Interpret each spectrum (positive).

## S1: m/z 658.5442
(335.2565 9) C21H35O3+
(337.2725 42) C21H37O3+
(339.2876 17) C21H39O3+
(599.4994 100) C39H67O4+ loss of C2H5NO
(607.3182 74)
(617.5095 36)
(623.4996 9) C41H67O4+ loss of H2O + NH3
(634.5373 33)
(641.5109 6) C41H69O5+ loss of NH3
(658.5405 12) C41H72NO5+ precursor
Tentative composition C41H72NO5+. Retention 7.4 min.

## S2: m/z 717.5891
(184.0733 43) C5H15NO4P+
(575.5012 5)
(576.5047 13)
(717.5853 100) C40H82N2O6P+ precursor
sphingomyelin; SM 35:1;O2; C40H81N2O6P; [M+H]+. Retention 6.5 min.

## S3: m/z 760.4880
(86.0978 4)
(124.9999 8) C2H6O4P+
(184.0728 100) C5H15NO4P+
(184.8501 3)
(184.8621 5)
(184.9592 9)
(185.0652 8)
(185.1667 6)
(496.3376 7)
(504.3422 3)
(577.5151 3)
(758.1488 23)
Formula only (level 4): ion C43H71NO8P+; adduct uncertain. Retention 7.0 min.

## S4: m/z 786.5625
(124.9998 3)
(184.0729 100) C5H15NO4P+
(185.0761 6)
(186.0776 5)
(782.5652 62)
Ion C43H81NO9P+, likely [M+H]+ of C43H80NO9P; structure open. Retention 6.4 min.

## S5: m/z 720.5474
(184.0736 80) C5H15NO4P+
(185.0764 11)
(718.5918 100)
(720.5552 48) C39H79NO8P+ precursor
PC 31:0, C39H78NO8P, [M+H]+; phosphatidylcholine by its class-specific fragments. Retention 6.3 min.

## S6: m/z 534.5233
(252.2675 7) C17H34N+
(264.2689 83) C18H34N+
(282.2788 10) C18H36NO+
(516.5132 8) C35H66NO+ loss of H2O
(534.5234 100) C35H68NO2+ precursor
Composition C35H68NO2+; not identified further. Retention 7.1 min.

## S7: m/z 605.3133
(147.1169 1)
(159.0803 1) C11H11O+
(213.1640 1) C16H21+
(215.1434 2) C15H19O+
(223.0523 5) C11H12O3P+
(241.0627 1)
(243.1743 1) C17H23O+
(271.2061 5) C19H27O+
(279.1153 17)
(297.1255 2)
(305.0344 1)
(335.1778 12) C19H28O3P+
(343.0862 2)
(361.0972 1)
(399.1486 1)
(417.1584 1)
(437.1273 1)
(493.1897 2)
(549.2521 3)
(603.3804 1)
(605.3139 100) C33H51O6P2+ precursor
Level 2: Bis (2,4-di-tert-butylphenyl) pentaerythritol diphosphite | C33H50O6P2 | [M+H]+ | C(C)(C)(C)c1ccc(OP2OCC3(CO2)COP(Oc2ccc(C(C)(C)C)cc2C(C)(C)C)OC3)c(C(C)(C)C)c1. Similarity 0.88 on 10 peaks. Retention 7.3 min.

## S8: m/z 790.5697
(124.9998 3)
(184.0732 100) C5H15NO4P+
(185.0759 14)
(784.5815 6)
(785.5856 93)
(790.5723 92) C46H81NO7P+ precursor
[M+H]+ of PC O-38:7, C46H80NO7P (rule-based lipid annotation). Retention 6.6 min.

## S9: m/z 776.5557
(184.0731 100) C5H15NO4P+
(185.0765 23)
(186.0783 9)
(307.2993 4)
(313.2749 3)
(339.2898 10) C21H39O3+
(364.2602 5) C18H39NO4P+
(385.2741 95)
(387.2888 5) C25H39O3+
(390.2762 4) C20H41NO4P+
(392.2916 46) C20H43NO4P+
(508.2818 7) C27H43NO6P+
(561.5227 4) C37H69O3+
(605.3121 7)
(635.5389 26) C43H71O3+ loss of C2H8NO4P
(702.5425 27)
(774.1169 6)
Composition C45H79NO7P+; not identified further. Likely class: Glycerophospholipids. Retention 7.3 min.

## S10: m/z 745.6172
(184.0731 86) C5H15NO4P+
(429.3715 16)
(445.3645 7)
(603.5295 8)
(604.5360 100)
Fragments are those of a sphingomyelin. Mass fits SM 37:1;O2, C42H85N2O6P, as [M+H]+. Retention 7.0 min.

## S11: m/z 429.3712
(57.0724 2)
(137.0960 5) C9H13O+
(139.0777 2)
(149.0961 5) C10H13O+
(163.1107 10) C11H15O+
(165.0899 46) C10H13O2+
(175.1104 4)
(177.0908 6) C11H13O2+
(177.1247 2)
(187.1112 3) C13H15O+
(189.1246 2)
(191.1054 8) C12H15O2+
(205.1210 6) C13H17O2+
(219.1380 5) C14H19O2+
(233.1533 2)
(345.2765 2) C23H37O2+ loss of C6H12
(359.2865 2)
(401.3391 2) C27H45O2+ loss of C2H4
(411.3615 2)
(429.3704 100) C29H49O2+ precursor
Composition C29H49O2+; not identified further. Retention 7.0 min.

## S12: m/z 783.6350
(184.0738 100) C5H15NO4P+
(185.0764 5)
(600.5029 9)
(724.4931 14)
(763.5933 40)
(764.5956 69)
(781.0878 3)
Lipid: SM 40:3;O2 (C45H87N2O6P, [M+H]+). Retention 6.9 min.

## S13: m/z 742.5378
(184.0729 30) C5H15NO4P+
(601.5172 100) C39H69O4+ loss of C2H8NO4P
Composition C41H77NO8P+; not identified further. Retention 6.7 min.

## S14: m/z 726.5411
(263.2344 2)
(292.2955 3)
(337.2734 45) C21H37O3+
(339.2874 2)
(362.2767 2)
(363.2856 2)
(388.2610 1)
(390.2751 19) C20H41NO4P+
(460.2798 3) C23H43NO6P+
(585.5200 29)
(708.5380 4) C41H75NO6P+ loss of H2O
(726.5397 100) C41H77NO7P+ precursor
Composition C41H77NO7P+; not identified further. Retention 6.9 min.

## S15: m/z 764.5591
(184.0735 58) C5H15NO4P+
(579.5328 48) C37H71O4+ loss of C7H8NO3P
(623.5020 23)
(706.5369 5)
(732.5515 94)
(764.5501 100) C44H79NO7P+ precursor
ether phosphatidylcholine; PC O-36:6; C44H78NO7P; [M+H]+. Retention 6.2 min.

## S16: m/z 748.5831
(184.0727 51) C5H15NO4P+
(603.5313 3)
(604.5348 42)
(745.5341 3)
(745.6071 86)
(748.5806 100) C41H83NO8P+ precursor
PC 33:0, C41H82NO8P, [M+H]+; phosphatidylcholine by its class-specific fragments. Sum composition; the individual chains are not resolved. Retention 7.0 min.

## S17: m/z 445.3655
(57.0718 2)
(69.0707 2) C5H9+
(121.1012 2) C9H13+
(123.1179 2) C9H15+
(135.1170 5) C10H15+
(137.0604 3) C8H9O2+
(139.0752 30) C8H11O2+
(149.0971 2) C10H13O+
(149.1326 4) C11H17+
(151.0749 3) C9H11O2+
(163.1479 6) C12H19+
(165.0544 5) C9H9O3+
(165.0913 6) C10H13O2+
(175.1095 3)
(177.1623 2)
(189.1248 2)
(193.0854 6) C11H13O3+
(203.1062 2) C13H15O2+
(217.1212 2) C14H17O2+
(221.1172 3) C13H17O3+
(231.1366 2) C15H19O2+
(235.1290 2)
(289.2892 13) C21H37+ loss of C8H12O3
(307.2977 16) C21H39O+ loss of C8H10O2
(399.3634 2) C28H47O+ loss of CH2O2
(417.3716 8) C28H49O2+ loss of CO
(427.3562 10) C29H47O2+ loss of H2O
(445.3661 100) C29H49O3+ precursor
Composition C29H49O3+; not identified further. Retention 6.8 min.

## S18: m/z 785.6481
(184.0730 100) C5H15NO4P+
(185.0755 9)
(783.5663 3)
sphingomyelin; SM 40:2;O2; C45H89N2O6P; [M+H]+. Sum composition; the individual chains are not resolved. Retention 7.1 min.

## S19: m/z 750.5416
(203.1792 1) C15H23+
(269.2249 1)
(292.2996 1)
(361.2730 24) C23H37O3+
(364.2599 3) C18H39NO4P+
(387.2882 8) C25H39O3+
(390.2759 15) C20H41NO4P+
(484.2798 2) C25H43NO6P+
(609.5209 13)
(732.5290 1) C43H75NO6P+ loss of H2O
(750.5402 100) C43H77NO7P+ precursor
Ion C43H77NO7P+, likely [M+H]+ of C43H76NO7P; structure open. Retention 6.8 min.

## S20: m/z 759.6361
(124.9996 2)
(184.0730 47) C5H15NO4P+
(361.2732 4) C23H37O3+
(392.2913 2) C20H43NO4P+
(611.5365 2)
(741.6229 5) C43H86N2O5P+ loss of H2O
(746.6009 2)
(752.5540 10)
(757.2001 3)
(759.6293 100) C43H88N2O6P+ precursor
Lipid: SM 38:1;O2 (C43H87N2O6P, [M+H]+). Retention 7.4 min.

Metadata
Organism or sample type: Homo sapiens
Sample: material: plasma
Data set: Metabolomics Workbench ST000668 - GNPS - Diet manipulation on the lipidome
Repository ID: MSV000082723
